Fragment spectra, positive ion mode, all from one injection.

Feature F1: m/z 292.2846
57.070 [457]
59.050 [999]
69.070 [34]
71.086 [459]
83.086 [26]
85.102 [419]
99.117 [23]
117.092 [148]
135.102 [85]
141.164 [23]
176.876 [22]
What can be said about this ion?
C16H38NO3+; most likely C16H34O3 as [M+NH4]+. No structure assigned. Estimated probability 0.95. Eluted at 10.6 min. CE 35.
Peak assignments: 57.070 C4H9+ | 59.050 C3H7O+ | 71.086 C5H11+ | 85.102 C6H13+ | 117.092 C6H13O2+ | 135.102 C6H15O3+

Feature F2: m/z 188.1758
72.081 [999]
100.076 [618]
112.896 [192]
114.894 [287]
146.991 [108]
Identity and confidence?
C9H22N3O+; most likely C9H21N3O as [M+H]+. No structure assigned. Estimated probability 0.95. Eluted at 10.6 min. CE 35.
Chance of each structure for C9H21N3O [M+H]+: 0.24 N1-Acetylspermidine, CC(=O)NCCCNCCCCN | 0.07 5-amino-N-(4-aminobutyl)pentanamide, NCCCCNC(=O)CCCCN | 0.69 something else
Peak assignments: 72.081 C4H10N+ | 100.076 C5H10NO+

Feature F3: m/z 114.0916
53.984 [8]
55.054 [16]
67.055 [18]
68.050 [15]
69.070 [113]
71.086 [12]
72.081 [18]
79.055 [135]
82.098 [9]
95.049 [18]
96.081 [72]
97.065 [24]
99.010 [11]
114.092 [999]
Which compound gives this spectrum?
Ion formula C6H12NO+; adduct and structure open. Estimated probability 1.00. Eluted at 10.6 min. CE 35.
Peak assignments: 55.054 C4H7+ | 67.055 C5H7+ | 68.050 C4H6N+ | 69.070 C5H9+ | 71.086 C5H11+ | 72.081 C4H10N+ | 79.055 C6H7+ | 96.081 C6H10N+ | 97.065 C6H9O+ | 114.092 C6H12NO+ (precursor)

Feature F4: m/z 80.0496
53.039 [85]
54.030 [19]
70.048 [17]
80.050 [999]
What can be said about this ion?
Ion formula C5H6N+; adduct and structure open. May be an in-source fragment. Estimated probability 1.00. Eluted at 10.6 min. CE 35.
Peak assignments: 53.039 C4H5+ | 80.050 C5H6N+ (precursor)

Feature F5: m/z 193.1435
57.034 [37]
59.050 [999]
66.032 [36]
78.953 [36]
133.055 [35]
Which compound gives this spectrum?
Ion formula C9H21O4+; adduct and structure open. Estimated probability 0.98. Eluted at 10.6 min. CE 35.
Chance of each structure for C9H20O4 [M+H]+: 0.30 2-[2-(2-hydroxypropoxy)propoxy]propan-1-ol, CC(O)COC(C)COC(C)CO | 0.11 3-[3-(3-hydroxypropoxy)propoxy]propan-1-ol, OCCCOCCCOCCCO | 0.03 CC(CO)OCCCOCCCO (in silico) | 0.56 something else
Peak assignments: 59.050 C3H7O+

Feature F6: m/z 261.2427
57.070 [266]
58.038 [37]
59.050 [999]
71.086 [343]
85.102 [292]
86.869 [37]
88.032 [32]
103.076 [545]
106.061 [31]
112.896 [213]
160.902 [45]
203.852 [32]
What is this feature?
C15H33O3+; most likely C15H32O3 as [M+H]+. No structure assigned. Estimated probability 0.97. Eluted at 10.6 min. CE 35.
Chance of each structure for C15H32O3 [M+H]+: 0.45 1-[2-(2-methoxyethoxy)ethoxy]decane, CCCCCCCCCCOCCOCCOC | 0.55 something else
Peak assignments: 57.070 C4H9+ | 59.050 C3H7O+ | 71.086 C5H11+ | 85.102 C6H13+ | 103.076 C5H11O2+

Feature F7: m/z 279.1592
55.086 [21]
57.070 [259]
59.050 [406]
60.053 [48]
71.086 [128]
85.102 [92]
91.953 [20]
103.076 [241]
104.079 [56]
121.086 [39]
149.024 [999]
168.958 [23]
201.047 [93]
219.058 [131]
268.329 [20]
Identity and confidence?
Ion formula C16H23O4+; adduct and structure open. Estimated probability 1.00. Eluted at 10.6 min. CE 35.
Chance of each structure for C16H22O4 [M+H]+: 0.16 Octyl hydrogen phthalate, CCCCCCCCOC(=O)c1ccccc1C(=O)O | 0.05 Diisobutyl phthalate, CC(C)COC(=O)c1ccccc1C(=O)OCC(C)C | 0.05 Dibutyl phthalate, CCCCOC(=O)c1ccccc1C(=O)OCCCC | 0.74 something else
Peak assignments: 57.070 C4H9+ | 59.050 C3H7O+ | 71.086 C5H11+ | 85.102 C6H13+ | 103.076 C5H11O2+ | 149.024 C8H5O3+

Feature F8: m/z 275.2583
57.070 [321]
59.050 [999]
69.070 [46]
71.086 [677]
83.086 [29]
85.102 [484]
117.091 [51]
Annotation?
C16H35O3+; most likely C16H34O3 as [M+H]+. No structure assigned. Estimated probability 0.99. Eluted at 10.7 min. CE 35.
Chance of each structure for C16H34O3 [M+H]+: 0.11 1-(1-decoxypropan-2-yloxy)propan-2-ol, CCCCCCCCCCOCC(C)OCC(C)O | 0.08 CC(C)CCCC(C)CCOCC(C)OCC(C)O (in silico) | 0.81 something else
Peak assignments: 57.070 C4H9+ | 59.050 C3H7O+ | 69.070 C5H9+ | 71.086 C5H11+ | 85.102 C6H13+ | 117.091 C6H13O2+

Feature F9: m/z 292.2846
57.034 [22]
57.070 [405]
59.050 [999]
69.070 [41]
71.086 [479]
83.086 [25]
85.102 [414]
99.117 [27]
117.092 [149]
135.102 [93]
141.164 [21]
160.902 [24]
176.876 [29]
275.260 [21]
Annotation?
C16H38NO3+; most likely C16H34O3 as [M+NH4]+. No structure assigned. Estimated probability 0.95. Eluted at 10.7 min. CE 35.
Peak assignments: 57.070 C4H9+ | 59.050 C3H7O+ | 69.070 C5H9+ | 71.086 C5H11+ | 85.102 C6H13+ | 117.092 C6H13O2+ | 135.102 C6H15O3+

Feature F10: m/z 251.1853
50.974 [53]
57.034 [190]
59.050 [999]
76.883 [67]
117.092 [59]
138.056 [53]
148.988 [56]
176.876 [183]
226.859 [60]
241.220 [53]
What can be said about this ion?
Ion formula C12H27O5+; adduct and structure open. This ion alone may not settle the call. Estimated probability 0.95. Eluted at 10.7 min. CE 35.
Peak assignments: 57.034 C3H5O+ | 59.050 C3H7O+ | 117.092 C6H13O2+

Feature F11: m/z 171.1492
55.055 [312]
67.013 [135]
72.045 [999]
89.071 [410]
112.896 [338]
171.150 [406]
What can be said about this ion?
C9H19N2O+; most likely C9H18N2O as [M+H]+. No structure assigned. Estimated probability 0.95. Eluted at 10.7 min. CE 35.
Chance of each structure for C9H18N2O [M+H]+: 0.25 3-Cyclohexyl-1,1-dimethylurea, CN(C)C(=O)NC1CCCCC1 | 0.75 something else
Peak assignments: 55.055 C4H7+ | 72.045 C3H6NO+ | 89.071 C3H9N2O+ | 171.150 C9H19N2O+ (precursor)

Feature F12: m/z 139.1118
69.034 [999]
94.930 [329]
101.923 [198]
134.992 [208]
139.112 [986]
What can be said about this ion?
Ion formula C9H15O+; adduct and structure open. Estimated probability 1.00. Eluted at 10.7 min. CE 35.
Chance of each structure for C9H14O [M+H]+: 0.34 Isophorone, CC1=CC(=O)CC(C)(C)C1 | 0.66 something else
Peak assignments: 69.034 C4H5O+ | 139.112 C9H15O+ (precursor)

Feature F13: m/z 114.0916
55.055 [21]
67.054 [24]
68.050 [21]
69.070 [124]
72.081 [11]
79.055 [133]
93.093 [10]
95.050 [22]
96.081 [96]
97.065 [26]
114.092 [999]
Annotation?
Ion formula C6H12NO+; adduct and structure open. Estimated probability 1.00. Eluted at 10.7 min. CE 35.
Peak assignments: 55.055 C4H7+ | 67.054 C5H7+ | 68.050 C4H6N+ | 69.070 C5H9+ | 72.081 C4H10N+ | 79.055 C6H7+ | 96.081 C6H10N+ | 97.065 C6H9O+ | 114.092 C6H12NO+ (precursor)

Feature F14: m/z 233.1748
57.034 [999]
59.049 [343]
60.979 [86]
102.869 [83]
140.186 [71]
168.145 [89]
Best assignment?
Ion formula C12H25O4+; adduct and structure open. Estimated probability 0.99. Eluted at 10.7 min. CE 35.
Peak assignments: 57.034 C3H5O+ | 59.049 C3H7O+

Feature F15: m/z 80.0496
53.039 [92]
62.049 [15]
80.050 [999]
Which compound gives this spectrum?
Ion formula C5H6N+; adduct and structure open. May be an in-source fragment. Estimated probability 0.99. Eluted at 10.7 min. CE 35.
Peak assignments: 53.039 C4H5+ | 80.050 C5H6N+ (precursor)

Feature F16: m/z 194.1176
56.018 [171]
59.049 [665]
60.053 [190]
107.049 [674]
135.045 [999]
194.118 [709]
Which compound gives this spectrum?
Ion formula C11H16NO2+; adduct and structure open. Estimated probability 1.00. Eluted at 10.7 min. CE 35.
Peak assignments: 59.049 C3H7O+ | 107.049 C7H7O+ | 135.045 C8H7O2+ | 194.118 C11H16NO2+ (precursor)

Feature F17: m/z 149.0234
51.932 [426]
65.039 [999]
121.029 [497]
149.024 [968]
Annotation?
Ion formula C8H5O3+; adduct and structure open. Estimated probability 0.99. Eluted at 10.7 min. CE 35.
Peak assignments: 65.039 C5H5+ | 121.029 C7H5O2+ | 149.024 C8H5O3+ (precursor)

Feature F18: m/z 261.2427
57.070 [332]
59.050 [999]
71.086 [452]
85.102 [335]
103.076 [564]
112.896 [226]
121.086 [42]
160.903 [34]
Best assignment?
C15H33O3+; most likely C15H32O3 as [M+H]+. No structure assigned. Likely class: Organooxygen compounds. Estimated probability 0.97. Eluted at 10.7 min. CE 35.
Chance of each structure for C15H32O3 [M+H]+: 0.45 1-[2-(2-methoxyethoxy)ethoxy]decane, CCCCCCCCCCOCCOCCOC | 0.55 something else
Peak assignments: 57.070 C4H9+ | 59.050 C3H7O+ | 71.086 C5H11+ | 85.102 C6H13+ | 103.076 C5H11O2+ | 121.086 C5H13O3+

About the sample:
Organism: Vibrio cholerae
Instrument: Thermo Fusion Orbitrap
Study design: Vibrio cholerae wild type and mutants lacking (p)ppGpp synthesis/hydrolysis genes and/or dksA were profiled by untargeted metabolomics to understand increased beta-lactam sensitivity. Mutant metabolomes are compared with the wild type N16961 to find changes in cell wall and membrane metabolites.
Strain: N16961 background
Material: bacterial cells
Method: hilic pos
Sample: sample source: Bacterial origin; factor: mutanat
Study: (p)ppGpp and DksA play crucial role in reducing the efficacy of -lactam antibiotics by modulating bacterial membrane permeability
